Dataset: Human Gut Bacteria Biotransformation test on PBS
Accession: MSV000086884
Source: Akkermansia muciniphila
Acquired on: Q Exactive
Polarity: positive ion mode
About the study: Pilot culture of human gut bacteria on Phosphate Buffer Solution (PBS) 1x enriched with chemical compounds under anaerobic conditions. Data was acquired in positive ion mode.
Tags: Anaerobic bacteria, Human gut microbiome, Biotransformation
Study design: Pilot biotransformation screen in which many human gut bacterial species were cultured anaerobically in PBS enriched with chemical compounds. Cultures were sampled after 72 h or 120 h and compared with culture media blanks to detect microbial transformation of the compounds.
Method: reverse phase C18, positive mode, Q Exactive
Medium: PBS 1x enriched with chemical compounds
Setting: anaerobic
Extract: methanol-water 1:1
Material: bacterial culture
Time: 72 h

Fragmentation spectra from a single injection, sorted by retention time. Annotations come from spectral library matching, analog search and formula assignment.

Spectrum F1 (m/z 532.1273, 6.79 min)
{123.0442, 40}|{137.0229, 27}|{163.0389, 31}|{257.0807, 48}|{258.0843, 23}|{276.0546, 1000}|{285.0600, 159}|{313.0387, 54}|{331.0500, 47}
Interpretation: Unassigned.

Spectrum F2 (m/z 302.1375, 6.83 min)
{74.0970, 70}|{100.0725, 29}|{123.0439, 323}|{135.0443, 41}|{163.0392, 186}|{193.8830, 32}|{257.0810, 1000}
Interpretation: No annotation.

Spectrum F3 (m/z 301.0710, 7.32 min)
{137.0598, 39}|{141.0177, 38}|{165.0184, 998} C8H5O4+|{183.0290, 1000} C8H7O5+|{191.0340, 49} C10H7O4+|{243.2166, 20}|{301.0706, 336} C16H13O6+ precursor
Interpretation: Ion formula C16H13O6+; adduct and structure open.

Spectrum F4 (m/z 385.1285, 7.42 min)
{117.0339, 24}|{137.0598, 1000} C8H9O2+|{145.0286, 280} C9H5O2+|{151.0389, 49} C8H7O3+|{177.0548, 828} C10H9O3+|{193.0491, 22}|{199.0390, 59} C12H7O3+|{203.9551, 22}|{207.0651, 101} C11H11O4+|{215.0703, 75} C13H11O3+|{219.0648, 165} C12H11O4+|{221.0812, 22}|{235.0599, 26}|{249.0769, 96} C13H13O5+|{265.3090, 22}|{339.1233, 57} C20H19O5+ (loss of CH2O2)|{385.1277, 35} C21H21O7+ precursor
Interpretation: C21H21O7+; most likely C21H20O7 as [M+H]+. No structure assigned.

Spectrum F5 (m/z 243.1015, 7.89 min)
{105.0699, 108} C8H9+|{107.0492, 613} C7H7O+ hydroxybenzyl|{123.0441, 996} C7H7O2+|{133.0648, 1000} C9H9O+|{137.0599, 33} C8H9O2+|{149.0599, 56} C9H9O2+ (loss of C6H6O)|{243.1020, 137} C15H15O3+ precursor
Interpretation: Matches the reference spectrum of Equol. Formula C15H14O3, ion [M+H]+, structure c1cc2c(cc1O)OCC(c1ccc(O)cc1)C2.

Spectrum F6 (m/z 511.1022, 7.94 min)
{107.0492, 280} C7H7O+|{111.0078, 89} C5H3O3+|{121.0285, 569} C7H5O2+|{137.0234, 586} C7H5O3+|{147.0442, 262} C9H7O2+|{153.0184, 470} C7H5O4+|{197.0598, 243} C13H9O2+|{213.0544, 136} C13H9O3+|{215.0708, 161} C13H11O3+|{241.0495, 274} C14H9O4+|{269.0446, 241} C15H9O5+|{297.0401, 461} C16H9O6+|{305.0811, 274} C19H13O4+|{321.0401, 403}|{331.0624, 122}|{339.0502, 184} C18H11O7+|{347.0561, 117} C20H11O6+|{357.0758, 140} C22H13O5+|{359.0926, 133} C22H15O5+|{361.0703, 71} C21H13O6+|{363.0483, 164}|{373.0715, 94} C22H13O6+|{377.0655, 229} C21H13O7+|{385.0710, 103} C23H13O6+|{389.0662, 72} C22H13O7+|{391.0442, 125} C21H11O8+|{399.0859, 160} C24H15O6+|{401.0628, 111}|{417.0611, 114} C23H13O8+ (loss of C6H6O)|{423.0872, 71} C26H15O6+ (loss of C3H4O3)|{427.0798, 154}|{441.0962, 135} C26H17O7+ (loss of C3H2O2)|{469.0939, 101}|{483.1077, 128} C28H19O8+ (loss of CO)|{493.0930, 95} C29H17O8+ (loss of H2O)|{511.1023, 1000} C29H19O9+ precursor
Interpretation: Ion formula C29H19O9+; adduct and structure open.

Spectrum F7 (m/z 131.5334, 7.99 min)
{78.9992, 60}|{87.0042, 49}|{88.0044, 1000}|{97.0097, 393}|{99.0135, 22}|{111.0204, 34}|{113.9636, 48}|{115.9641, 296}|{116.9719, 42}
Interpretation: No annotation.

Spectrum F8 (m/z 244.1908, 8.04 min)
{55.0547, 25}|{69.0703, 35}|{81.0701, 80} C6H9+|{83.0856, 70} C6H11+|{93.0701, 31}|{95.0857, 60} C7H11+|{97.1015, 42} C7H13+|{107.0852, 50} C8H11+|{111.0807, 29}|{121.1012, 53} C9H13+|{163.1482, 119} C12H19+ (loss of CH7NO3)|{173.1327, 31}|{180.1747, 278} C12H22N+ (loss of CH2O2 + H2O)|{181.1592, 47} C12H21O+ (loss of CH5NO2)|{198.1857, 50} C12H24NO+ (loss of CH2O2)|{208.1694, 125} C13H22NO+ (loss of 2 H2O)|{226.1803, 1000} C13H24NO2+ (loss of H2O)|{227.1638, 21}
Interpretation: C13H26NO3+; most likely C13H25NO3 as [M+H]+. No structure assigned. Class: Fatty Acyls.
Chance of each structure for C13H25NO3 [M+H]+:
- 13-amino-13-oxotridecanoic acid, NC(=O)CCCCCCCCCCCC(=O)O (in silico), p=0.21
- none of these, p=0.79

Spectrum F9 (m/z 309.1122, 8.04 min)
{107.0492, 37} C7H7O+|{119.0492, 40} C8H7O+|{121.0286, 24} C7H5O2+|{121.0644, 53} C8H9O+|{131.0492, 116} C9H7O+|{147.0441, 1000} C9H7O2+|{189.0546, 43} C11H9O3+|{225.0912, 450} C15H13O2+ (loss of C4H4O2)|{309.1117, 179} C19H17O4+ precursor
Interpretation: Level 2: Bisdemethoxycurcumin | C19H16O4 | [M+H]+ | O=C(C=Cc1ccc(O)cc1)CC(=O)C=Cc1ccc(O)cc1 Ambiguous: 5-hydroxy-1,7-bis(4-hydroxyphenyl)hepta-1,4,6-trien-3-one (O=C(C=Cc1ccc(O)cc1)C=C(O)C=Cc1ccc(O)cc1) fits too.

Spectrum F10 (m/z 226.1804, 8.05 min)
{55.0548, 79} C4H7+|{57.0705, 69} C4H9+|{67.0547, 76} C5H7+|{69.0702, 115} C5H9+|{79.0546, 42} C6H7+|{81.0701, 268} C6H9+|{83.0857, 226} C6H11+|{84.0810, 34} C5H10N+|{93.0701, 93} C7H9+|{95.0856, 192} C7H11+|{96.0808, 37} C6H10N+|{97.0648, 61} C6H9O+|{97.1014, 131} C7H13+|{100.0758, 35} C5H10NO+|{107.0857, 178} C8H11+|{109.1013, 66} C8H13+|{110.0965, 46} C7H12N+|{111.0807, 56} C7H11O+|{114.0915, 40} C6H12NO+|{114.9562, 51}|{117.9798, 38}|{121.1012, 146} C9H13+|{124.1122, 70} C8H14N+|{125.0966, 38} C8H13O+|{131.0858, 40} C10H11+ (loss of C3H13NO2)|{135.1168, 38} C10H15+ (loss of C3H9NO2)|{138.1276, 49} C9H16N+ (loss of C4H8O2)|{161.9695, 80}|{163.1483, 312} C12H19+ (loss of CH5NO2)|{173.1324, 79} C13H17+ (loss of 2 H2O + NH3)|{180.1748, 857} C12H22N+ (loss of CH2O2)|{181.1593, 105} C12H21O+ (loss of CH3NO)|{190.1585, 38} C13H20N+ (loss of 2 H2O)|{198.1852, 120} C12H24NO+ (loss of CO)|{208.1704, 190} C13H22NO+ (loss of H2O)|{226.1803, 1000} C13H24NO2+ precursor
Interpretation: Ion formula C13H24NO2+; adduct and structure open.

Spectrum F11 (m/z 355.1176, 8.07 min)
{111.0441, 10} C6H7O2+|{137.0596, 11} C8H9O2+|{139.0387, 34} C7H7O3+|{140.0469, 20} C7H8O3+•|{143.0490, 6}|{155.0492, 53} C11H7O+|{156.0563, 7}|{159.0803, 8} C11H11O+|{161.0597, 7} C10H9O2+|{169.0648, 13} C12H9O+|{171.0434, 7} C11H7O2+|{172.0518, 8}|{173.0600, 28} C11H9O2+|{177.0542, 7}|{183.0442, 176} C12H7O2+|{184.0513, 17}|{185.0598, 25} C12H9O2+|{187.0755, 59} C12H11O2+|{188.0832, 25} C12H12O2+•|{197.0596, 9} C13H9O2+|{199.0751, 20} C13H11O2+|{200.0467, 12}|{201.0545, 34} C12H9O3+|{203.0721, 7}|{206.0574, 17}|{215.0703, 165} C13H11O3+|{216.0782, 97} C13H12O3+•|{217.0857, 6}|{229.0862, 19} C14H13O3+|{231.0652, 11} C13H11O4+|{235.0761, 6}|{263.0712, 8} C17H11O3+ (loss of C3H8O3)|{323.0917, 10} C19H15O5+ (loss of CH4O)|{339.0866, 15} C19H15O6+ (loss of CH4)|{340.0956, 35}|{355.1178, 1000} C20H19O6+ precursor
Interpretation: C20H19O6+; most likely C20H18O6 as [M+H]+. No structure assigned.

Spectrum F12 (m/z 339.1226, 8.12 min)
{68.9975, 24} C3HO2+|{107.0491, 26} C7H7O+|{119.0492, 49} C8H7O+|{121.0649, 44} C8H9O+|{131.0492, 151} C9H7O+|{137.0601, 38} C8H9O2+|{145.0285, 184} C9H5O2+|{145.0652, 29} C10H9O+|{147.0441, 1000} C9H7O2+ coumaroyl acylium|{151.0395, 61} C8H7O3+|{151.0755, 109} C9H11O2+|{161.0595, 65} C10H9O2+|{175.0755, 96} C11H11O2+|{177.0547, 748} C10H9O3+ feruloyl acylium|{189.0545, 47} C11H9O3+|{195.0806, 46} C14H11O+|{215.0705, 22}|{219.0652, 45} C12H11O4+|{223.0754, 295} C15H11O2+|{229.0863, 22} C14H13O3+|{245.0817, 53}|{255.1016, 862} C16H15O3+ (loss of C4H4O2)|{269.1170, 46} C17H17O3+ (loss of C3H2O2)|{339.1230, 243} C20H19O5+ precursor
Interpretation: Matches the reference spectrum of Demethoxycurcumin. Formula C20H18O5, ion [M+H]+, structure COc1cc(C=CC(=O)CC(=O)C=Cc2ccc(O)cc2)ccc1O. No standard was run, so an isomer is possible.
